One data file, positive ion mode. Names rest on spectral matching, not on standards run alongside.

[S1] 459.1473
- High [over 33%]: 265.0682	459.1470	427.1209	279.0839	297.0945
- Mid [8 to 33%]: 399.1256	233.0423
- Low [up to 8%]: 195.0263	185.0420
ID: Likely formula C18H28O12 ([M+Na]+, ion C18H28NaO12+). Class: Prenol lipids. Estimated probability 0.99. Elutes at 2.5 min.
Peaks:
  m/z 185.0420 C6H10NaO5+
  m/z 195.0263 C7H8NaO5+
  m/z 233.0423 C10H10NaO5+
  m/z 265.0682 C11H14NaO6+
  m/z 279.0839 C12H16NaO6+
  m/z 297.0945 C12H18NaO7+
  m/z 399.1256 C16H24NaO10+ loss of C2H4O2
  m/z 427.1209 C17H24NaO11+ loss of CH4O
  m/z 459.1470 C18H28NaO12+ precursor

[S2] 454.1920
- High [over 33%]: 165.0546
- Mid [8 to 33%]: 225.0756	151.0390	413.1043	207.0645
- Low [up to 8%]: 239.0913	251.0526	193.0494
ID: Likely formula C18H28O12 ([M+NH4]+, ion C18H32NO12+). Class: Prenol lipids. Estimated probability 0.98. Elutes at 2.5 min.
Chance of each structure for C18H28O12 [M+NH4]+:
  0.15 Alpigenoside, COC(=O)CC1C(C(=O)OC)=COC(OC2OC(CO)C(O)C(O)C2O)C1C(C)O
  0.07 COC1OC(OC2OC(CO)C(O)C(O)C2O)C2C(=C1OC(C)=O)CC(O)C2(C)O
  0.78 not listed
Peaks:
  m/z 151.0390 C8H7O3+
  m/z 165.0546 C9H9O3+
  m/z 193.0494 C10H9O4+
  m/z 207.0645 C11H11O4+
  m/z 225.0756 C11H13O5+
  m/z 239.0913 C12H15O5+

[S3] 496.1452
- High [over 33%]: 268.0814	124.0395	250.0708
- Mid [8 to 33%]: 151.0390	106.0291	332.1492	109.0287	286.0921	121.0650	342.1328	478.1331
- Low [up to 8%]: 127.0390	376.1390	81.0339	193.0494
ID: The ion is C22H26NO12+. Class: Prenol lipids. Estimated probability 1.00. Elutes at 4.3 min.
Peaks:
  m/z 81.0339 C5H5O+
  m/z 106.0291 C6H4NO+
  m/z 109.0287 C6H5O2+
  m/z 121.0650 C8H9O+
  m/z 124.0395 C6H6NO2+
  m/z 127.0390 C6H7O3+
  m/z 151.0390 C8H7O3+
  m/z 193.0494 C10H9O4+
  m/z 250.0708 C12H12NO5+
  m/z 268.0814 C12H14NO6+
  m/z 286.0921 C12H16NO7+
  m/z 332.1492 C18H22NO5+
  m/z 342.1328 C19H20NO5+
  m/z 376.1390 C19H22NO7+
  m/z 478.1331 C22H24NO11+ loss of H2O

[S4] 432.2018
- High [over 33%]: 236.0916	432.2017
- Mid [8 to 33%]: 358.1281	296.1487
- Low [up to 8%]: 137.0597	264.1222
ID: Ion formula probably C23H30NO7+. Estimated probability 0.83. Elutes at 4.7 min.
Peaks:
  m/z 236.0916 C12H14NO4+
  m/z 264.1222 C14H18NO4+
  m/z 296.1487 C15H22NO5+
  m/z 358.1281 C19H20NO6+ loss of C4H10O
  m/z 432.2017 C23H30NO7+ precursor

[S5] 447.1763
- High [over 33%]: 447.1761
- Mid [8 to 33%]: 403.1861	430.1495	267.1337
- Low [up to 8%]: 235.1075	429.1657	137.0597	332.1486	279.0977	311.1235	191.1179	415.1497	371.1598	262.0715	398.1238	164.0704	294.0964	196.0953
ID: The ion is C22H27N2O8+. Estimated probability 0.99. Elutes at 4.0 min.
Peaks:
  m/z 164.0704 C9H10NO2+
  m/z 191.1179 C11H15N2O+
  m/z 235.1075 C12H15N2O3+
  m/z 262.0715 C13H12NO5+
  m/z 267.1337 C13H19N2O4+
  m/z 279.0977 C13H15N2O5+
  m/z 294.0964 C14H16NO6+
  m/z 311.1235 C14H19N2O6+
  m/z 332.1486 C18H22NO5+
  m/z 371.1598 C20H23N2O5+ loss of C2H4O3
  m/z 398.1238 C21H20NO7+ loss of CH7NO
  m/z 403.1861 C21H27N2O6+ loss of CO2
  m/z 415.1497 C21H23N2O7+ loss of CH4O
  m/z 429.1657 C22H25N2O7+ loss of H2O
  m/z 430.1495 C22H24NO8+ loss of NH3
  m/z 447.1761 C22H27N2O8+ precursor

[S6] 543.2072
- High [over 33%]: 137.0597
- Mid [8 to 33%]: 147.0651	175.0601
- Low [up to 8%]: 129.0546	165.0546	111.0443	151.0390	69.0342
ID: Likely formula C25H34O13 ([M+H]+, ion C25H35O13+). Estimated probability 0.84. Elutes at 4.5 min.
Peaks:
  m/z 69.0342 C4H5O+
  m/z 111.0443 C6H7O2+
  m/z 129.0546 C6H9O3+
  m/z 147.0651 C6H11O4+
  m/z 151.0390 C8H7O3+
  m/z 165.0546 C9H9O3+
  m/z 175.0601 C7H11O5+

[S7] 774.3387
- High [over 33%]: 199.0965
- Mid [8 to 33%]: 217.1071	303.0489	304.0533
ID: Unassigned. Elutes at 4.0 min.

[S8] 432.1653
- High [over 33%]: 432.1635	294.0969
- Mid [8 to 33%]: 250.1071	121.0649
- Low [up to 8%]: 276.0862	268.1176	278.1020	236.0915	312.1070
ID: Ion formula probably C22H26NO8+. Estimated probability 0.76. Elutes at 4.4 min.
Peaks:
  m/z 121.0649 C8H9O+
  m/z 236.0915 C12H14NO4+
  m/z 250.1071 C13H16NO4+
  m/z 268.1176 C13H18NO5+
  m/z 276.0862 C14H14NO5+
  m/z 278.1020 C14H16NO5+
  m/z 294.0969 C14H16NO6+
  m/z 312.1070 C14H18NO7+
  m/z 432.1635 C22H26NO8+ precursor

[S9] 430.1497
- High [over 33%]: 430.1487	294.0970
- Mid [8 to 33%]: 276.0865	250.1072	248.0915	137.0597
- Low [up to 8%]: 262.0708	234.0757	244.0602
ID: Ion formula probably C22H24NO8+. Estimated probability 0.74. Elutes at 4.4 min.
Peaks:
  m/z 234.0757 C12H12NO4+
  m/z 244.0602 C13H10NO4+
  m/z 248.0915 C13H14NO4+
  m/z 250.1072 C13H16NO4+
  m/z 262.0708 C13H12NO5+
  m/z 276.0865 C14H14NO5+
  m/z 294.0970 C14H16NO6+
  m/z 430.1487 C22H24NO8+ precursor

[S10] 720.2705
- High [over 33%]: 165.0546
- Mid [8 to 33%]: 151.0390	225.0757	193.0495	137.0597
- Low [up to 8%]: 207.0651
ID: Formula C31H42O18, ion [M+NH4]+. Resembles Neonuezhenide (c1(O)ccc(CCOC2OC(COC(=O)CC3C(C(=O)OC)=COC(OC4OC(CO)C(O)C(O)C4O)C3=CC)C(O)C(O)C2O)cc1O) but not peak for peak; possibly an isomer. Compound class: Lipids and lipid-like molecules > Saccharolipids. Elutes at 4.2 min.
Peaks:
  m/z 151.0390 C8H7O3+
  m/z 165.0546 C9H9O3+
  m/z 193.0495 C10H9O4+
  m/z 207.0651 C11H11O4+
  m/z 225.0757 C11H13O5+

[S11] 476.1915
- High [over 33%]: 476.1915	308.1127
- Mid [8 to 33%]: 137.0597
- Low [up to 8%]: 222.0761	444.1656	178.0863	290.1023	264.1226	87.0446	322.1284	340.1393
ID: Ion formula probably C24H30NO9+. Another ion of the same compound would help confirm this. Estimated probability 0.53. Elutes at 4.2 min.
Peaks:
  m/z 87.0446 C4H7O2+
  m/z 178.0863 C10H12NO2+
  m/z 222.0761 C11H12NO4+
  m/z 264.1226 C14H18NO4+
  m/z 290.1023 C15H16NO5+
  m/z 308.1127 C15H18NO6+
  m/z 322.1284 C16H20NO6+
  m/z 340.1393 C16H22NO7+
  m/z 444.1656 C23H26NO8+ loss of CH4O
  m/z 476.1915 C24H30NO9+ precursor

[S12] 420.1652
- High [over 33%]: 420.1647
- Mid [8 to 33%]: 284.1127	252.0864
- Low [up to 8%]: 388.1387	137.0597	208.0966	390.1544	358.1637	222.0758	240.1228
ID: Ion formula probably C21H26NO8+. Estimated probability 0.71. Elutes at 4.1 min.
Peaks:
  m/z 208.0966 C11H14NO3+
  m/z 222.0758 C11H12NO4+
  m/z 240.1228 C12H18NO4+
  m/z 252.0864 C12H14NO5+
  m/z 284.1127 C13H18NO6+
  m/z 388.1387 C20H22NO7+ loss of CH4O
  m/z 390.1544 C20H24NO7+ loss of CH2O
  m/z 420.1647 C21H26NO8+ precursor

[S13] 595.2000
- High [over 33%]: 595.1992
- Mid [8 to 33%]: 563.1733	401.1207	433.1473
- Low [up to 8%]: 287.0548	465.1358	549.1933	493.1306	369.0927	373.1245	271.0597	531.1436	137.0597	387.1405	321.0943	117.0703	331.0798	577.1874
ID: Likely formula C26H36O14 ([M+Na]+, ion C26H36NaO14+). Estimated probability 0.95. Elutes at 4.9 min.
Peaks:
  m/z 117.0703 C9H9+
  m/z 271.0597 C15H11O5+
  m/z 287.0548 C15H11O6+
  m/z 321.0943 C14H18NaO7+
  m/z 387.1405 C19H24NaO7+
  m/z 401.1207 C19H22NaO8+
  m/z 433.1473 C20H26NaO9+
  m/z 465.1358 C20H26NaO11+
  m/z 493.1306 C21H26NaO12+
  m/z 549.1933 C25H34NaO12+ loss of CH2O2
  m/z 563.1733 C25H32NaO13+ loss of CH4O
  m/z 577.1874 C26H34NaO13+ loss of H2O
  m/z 595.1992 C26H36NaO14+ precursor

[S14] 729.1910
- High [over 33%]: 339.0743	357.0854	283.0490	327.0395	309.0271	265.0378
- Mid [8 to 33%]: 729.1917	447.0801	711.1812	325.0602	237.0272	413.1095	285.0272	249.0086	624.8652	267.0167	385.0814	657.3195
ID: Formula C23H35F3N4O19 ([M+H]+), rings plus double bonds: 7. No structure assigned. Elutes at 2.5 min.
Peaks:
  m/z 265.0378 C7H7F2N4O5+
  m/z 711.1812 C23H34F3N4O18+ loss of H2O
  m/z 729.1917 C23H36F3N4O19+ precursor

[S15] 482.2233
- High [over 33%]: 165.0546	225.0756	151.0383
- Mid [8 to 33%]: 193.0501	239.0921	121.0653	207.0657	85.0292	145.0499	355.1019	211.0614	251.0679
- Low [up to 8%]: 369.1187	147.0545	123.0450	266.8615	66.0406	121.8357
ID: Likely formula C20H32O12 ([M+NH4]+, ion C20H36NO12+). Estimated probability 0.98. Elutes at 2.1 min.
Peaks:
  m/z 85.0292 C4H5O2+
  m/z 121.0653 C8H9O+
  m/z 123.0450 C7H7O2+
  m/z 145.0499 C6H9O4+
  m/z 151.0383 C8H7O3+
  m/z 165.0546 C9H9O3+
  m/z 193.0501 C10H9O4+
  m/z 207.0657 C11H11O4+
  m/z 225.0756 C11H13O5+
  m/z 239.0921 C12H15O5+
  m/z 369.1187 C17H21O9+

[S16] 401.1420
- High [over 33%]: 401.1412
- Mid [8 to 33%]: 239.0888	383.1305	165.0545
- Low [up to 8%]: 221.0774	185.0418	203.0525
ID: Likely formula C16H26O10 ([M+Na]+, ion C16H26NaO10+). Estimated probability 0.98. Elutes at 4.0 min.
Peaks:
  m/z 165.0545 C9H9O3+
  m/z 185.0418 C6H10NaO5+
  m/z 203.0525 C6H12NaO6+
  m/z 239.0888 C10H16NaO5+
  m/z 383.1305 C16H24NaO9+ loss of H2O
  m/z 401.1412 C16H26NaO10+ precursor

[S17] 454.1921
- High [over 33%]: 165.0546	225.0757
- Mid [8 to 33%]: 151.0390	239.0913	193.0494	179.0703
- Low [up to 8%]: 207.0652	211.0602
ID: Likely formula C18H28O12 ([M+NH4]+, ion C18H32NO12+). Class: Prenol lipids. Estimated probability 0.99. Elutes at 2.1 min.
Chance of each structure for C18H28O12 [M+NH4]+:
  0.15 Alpigenoside, COC(=O)CC1C(C(=O)OC)=COC(OC2OC(CO)C(O)C(O)C2O)C1C(C)O
  0.07 COC1OC(OC2OC(CO)C(O)C(O)C2O)C2C(=C1OC(C)=O)CC(O)C2(C)O
  0.78 not listed
Peaks:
  m/z 151.0390 C8H7O3+
  m/z 165.0546 C9H9O3+
  m/z 179.0703 C10H11O3+
  m/z 193.0494 C10H9O4+
  m/z 207.0652 C11H11O4+
  m/z 211.0602 C10H11O5+
  m/z 225.0757 C11H13O5+
  m/z 239.0913 C12H15O5+

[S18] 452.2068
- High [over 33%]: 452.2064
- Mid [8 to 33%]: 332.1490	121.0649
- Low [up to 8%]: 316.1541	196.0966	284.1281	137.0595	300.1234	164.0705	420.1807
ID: Likely formula C26H29NO6 ([M+H]+, ion C26H30NO6+). Estimated probability 0.72. Elutes at 4.6 min.
Peaks:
  m/z 121.0649 C8H9O+
  m/z 164.0705 C9H10NO2+
  m/z 196.0966 C10H14NO3+
  m/z 284.1281 C17H18NO3+
  m/z 300.1234 C17H18NO4+
  m/z 316.1541 C18H22NO4+
  m/z 332.1490 C18H22NO5+
  m/z 420.1807 C25H26NO5+ loss of CH4O
  m/z 452.2064 C26H30NO6+ precursor

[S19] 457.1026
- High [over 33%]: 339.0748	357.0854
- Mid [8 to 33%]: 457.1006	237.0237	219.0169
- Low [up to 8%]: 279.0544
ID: Ion C15H15F2N8O7+; neutral C15H14F2N8O7, RDBE 12; structure open. Elutes at 2.3 min.

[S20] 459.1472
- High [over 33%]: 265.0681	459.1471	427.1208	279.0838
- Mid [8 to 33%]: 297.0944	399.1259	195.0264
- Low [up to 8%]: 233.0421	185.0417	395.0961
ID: Likely formula C18H28O12 ([M+Na]+, ion C18H28NaO12+). Class: Prenol lipids. Estimated probability 0.99. Elutes at 2.1 min.
Peaks:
  m/z 185.0417 C6H10NaO5+
  m/z 195.0264 C7H8NaO5+
  m/z 233.0421 C10H10NaO5+
  m/z 265.0681 C11H14NaO6+
  m/z 279.0838 C12H16NaO6+
  m/z 297.0944 C12H18NaO7+
  m/z 399.1259 C16H24NaO10+ loss of C2H4O2
  m/z 427.1208 C17H24NaO11+ loss of CH4O
  m/z 459.1471 C18H28NaO12+ precursor

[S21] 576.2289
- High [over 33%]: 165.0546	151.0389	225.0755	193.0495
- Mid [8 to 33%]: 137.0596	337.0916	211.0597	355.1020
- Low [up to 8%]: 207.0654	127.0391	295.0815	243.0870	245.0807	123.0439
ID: Likely formula C25H34O14 ([M+NH4]+, ion C25H38NO14+). Estimated probability 0.98. Elutes at 4.0 min.
Peaks:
  m/z 123.0439 C7H7O2+
  m/z 127.0391 C6H7O3+
  m/z 151.0389 C8H7O3+
  m/z 165.0546 C9H9O3+
  m/z 193.0495 C10H9O4+
  m/z 207.0654 C11H11O4+
  m/z 211.0597 C10H11O5+
  m/z 225.0755 C11H13O5+
  m/z 243.0870 C11H15O6+
  m/z 245.0807 C14H13O4+
  m/z 295.0815 C14H15O7+
  m/z 337.0916 C16H17O8+
  m/z 355.1020 C16H19O9+

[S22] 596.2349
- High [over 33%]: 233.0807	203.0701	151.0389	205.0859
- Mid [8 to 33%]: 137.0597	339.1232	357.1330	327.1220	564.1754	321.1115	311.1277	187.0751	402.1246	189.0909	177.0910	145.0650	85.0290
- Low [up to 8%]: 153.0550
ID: Level 3: C28H34O13 | [M+NH4]+ | 8-Hydroxypinoresinol-acetat or isomer | COc1cc(C2OCC3(OC(C)=O)C(c4ccc(OC5OC(CO)C(O)C(O)C5O)c(OC)c4)OCC23)ccc1O. Belongs to Lignan glycosides. Elutes at 4.9 min.
Peaks:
  m/z 85.0290 C4H5O2+
  m/z 145.0650 C10H9O+
  m/z 151.0389 C8H7O3+
  m/z 153.0550 C8H9O3+
  m/z 177.0910 C11H13O2+
  m/z 187.0751 C12H11O2+
  m/z 189.0909 C12H13O2+
  m/z 203.0701 C12H11O3+
  m/z 205.0859 C12H13O3+
  m/z 233.0807 C13H13O4+
  m/z 311.1277 C19H19O4+
  m/z 321.1115 C20H17O4+
  m/z 327.1220 C19H19O5+
  m/z 339.1232 C20H19O5+
  m/z 357.1330 C20H21O6+

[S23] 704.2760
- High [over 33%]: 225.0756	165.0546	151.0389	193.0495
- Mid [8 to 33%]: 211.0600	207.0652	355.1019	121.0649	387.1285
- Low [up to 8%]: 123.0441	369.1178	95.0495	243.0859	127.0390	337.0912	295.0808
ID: [M+NH4]+ of Nuezhenide (C31H42O17); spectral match. CC=C1C(OC2OC(CO)C(O)C(O)C2O)OC=C(C(=O)OC)C1CC(=O)OCC1OC(OCCc2ccc(O)cc2)C(O)C(O)C1O A positional isomer or stereoisomer could give the same spectrum. (Lipids and lipid-like molecules > Saccharolipids). Elutes at 4.7 min.
Peaks:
  m/z 121.0649 C8H9O+
  m/z 127.0390 C6H7O3+
  m/z 151.0389 C8H7O3+
  m/z 165.0546 C9H9O3+
  m/z 193.0495 C10H9O4+
  m/z 207.0652 C11H11O4+
  m/z 211.0600 C10H11O5+
  m/z 225.0756 C11H13O5+
  m/z 295.0808 C14H15O7+
  m/z 337.0912 C16H17O8+
  m/z 355.1019 C16H19O9+
  m/z 369.1178 C17H21O9+

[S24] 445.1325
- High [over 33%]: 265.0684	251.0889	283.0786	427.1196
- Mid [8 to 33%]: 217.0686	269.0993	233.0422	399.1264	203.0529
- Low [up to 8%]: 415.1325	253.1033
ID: Likely formula C17H26O12 ([M+Na]+, ion C17H26NaO12+). Class: Prenol lipids. Estimated probability 0.96. Elutes at 2.4 min.
Peaks:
  m/z 203.0529 C6H12NaO6+
  m/z 217.0686 C7H14NaO6+
  m/z 233.0422 C10H10NaO5+
  m/z 251.0889 C11H16NaO5+
  m/z 265.0684 C11H14NaO6+
  m/z 269.0993 C11H18NaO6+
  m/z 283.0786 C11H16NaO7+
  m/z 399.1264 C16H24NaO10+ loss of CH2O2

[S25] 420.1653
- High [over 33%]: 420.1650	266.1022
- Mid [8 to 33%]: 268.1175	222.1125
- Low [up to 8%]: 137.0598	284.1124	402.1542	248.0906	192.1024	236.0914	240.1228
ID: Likely formula C21H25NO8 ([M+H]+, ion C21H26NO8+). Estimated probability 0.86. Elutes at 3.4 min.
Peaks:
  m/z 192.1024 C11H14NO2+
  m/z 222.1125 C12H16NO3+
  m/z 236.0914 C12H14NO4+
  m/z 240.1228 C12H18NO4+
  m/z 266.1022 C13H16NO5+
  m/z 268.1175 C13H18NO5+
  m/z 284.1124 C13H18NO6+
  m/z 402.1542 C21H24NO7+ loss of H2O
  m/z 420.1650 C21H26NO8+ precursor

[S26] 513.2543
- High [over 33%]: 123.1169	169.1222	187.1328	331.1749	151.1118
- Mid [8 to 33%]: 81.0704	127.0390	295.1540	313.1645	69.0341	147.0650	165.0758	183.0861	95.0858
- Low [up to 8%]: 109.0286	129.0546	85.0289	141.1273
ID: Likely formula C22H40O13 ([M+H]+, ion C22H41O13+). Estimated probability 0.95. Elutes at 4.3 min.
Peaks:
  m/z 69.0341 C4H5O+
  m/z 81.0704 C6H9+
  m/z 85.0289 C4H5O2+
  m/z 95.0858 C7H11+
  m/z 109.0286 C6H5O2+
  m/z 123.1169 C9H15+
  m/z 127.0390 C6H7O3+
  m/z 129.0546 C6H9O3+
  m/z 141.1273 C9H17O+
  m/z 147.0650 C6H11O4+
  m/z 151.1118 C10H15O+
  m/z 165.0758 C6H13O5+
  m/z 169.1222 C10H17O2+
  m/z 183.0861 C6H15O6+
  m/z 187.1328 C10H19O3+
  m/z 331.1749 C16H27O7+

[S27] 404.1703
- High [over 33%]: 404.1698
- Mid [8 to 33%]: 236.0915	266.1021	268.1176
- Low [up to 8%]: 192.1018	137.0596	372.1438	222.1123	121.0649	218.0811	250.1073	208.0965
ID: The ion is C21H26NO7+. Estimated probability 0.99. Elutes at 4.2 min.
Peaks:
  m/z 121.0649 C8H9O+
  m/z 192.1018 C11H14NO2+
  m/z 208.0965 C11H14NO3+
  m/z 218.0811 C12H12NO3+
  m/z 222.1123 C12H16NO3+
  m/z 236.0915 C12H14NO4+
  m/z 250.1073 C13H16NO4+
  m/z 266.1021 C13H16NO5+
  m/z 268.1176 C13H18NO5+
  m/z 372.1438 C20H22NO6+ loss of CH4O
  m/z 404.1698 C21H26NO7+ precursor

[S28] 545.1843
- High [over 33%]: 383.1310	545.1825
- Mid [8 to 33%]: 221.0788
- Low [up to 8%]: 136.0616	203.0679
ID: Likely formula C22H34O14 ([M+Na]+, ion C22H34NaO14+). Estimated probability 0.97. Elutes at 3.8 min.
Chance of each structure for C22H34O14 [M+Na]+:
  0.10 CC1CCC2C(C(=O)OC3OC(CO)C(O)C(O)C3O)=COC(OC3OC(CO)C(O)C(O)C3O)C12
  0.90 not listed
Peaks:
  m/z 203.0679 C10H12NaO3+
  m/z 221.0788 C10H14NaO4+
  m/z 383.1310 C16H24NaO9+
  m/z 545.1825 C22H34NaO14+ precursor

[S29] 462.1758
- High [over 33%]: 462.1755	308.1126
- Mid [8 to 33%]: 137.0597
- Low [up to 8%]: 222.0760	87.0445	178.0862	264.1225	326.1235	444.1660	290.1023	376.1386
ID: The ion is C23H28NO9+. Estimated probability 0.96. Elutes at 3.6 min.
Peaks:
  m/z 87.0445 C4H7O2+
  m/z 178.0862 C10H12NO2+
  m/z 222.0760 C11H12NO4+
  m/z 264.1225 C14H18NO4+
  m/z 290.1023 C15H16NO5+
  m/z 308.1126 C15H18NO6+
  m/z 326.1235 C15H20NO7+
  m/z 376.1386 C19H22NO7+ loss of C4H6O2
  m/z 444.1660 C23H26NO8+ loss of H2O
  m/z 462.1755 C23H28NO9+ precursor

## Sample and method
Organism: Olea europaea
Mass spectrometer: Orbitrap Fusion
Sample: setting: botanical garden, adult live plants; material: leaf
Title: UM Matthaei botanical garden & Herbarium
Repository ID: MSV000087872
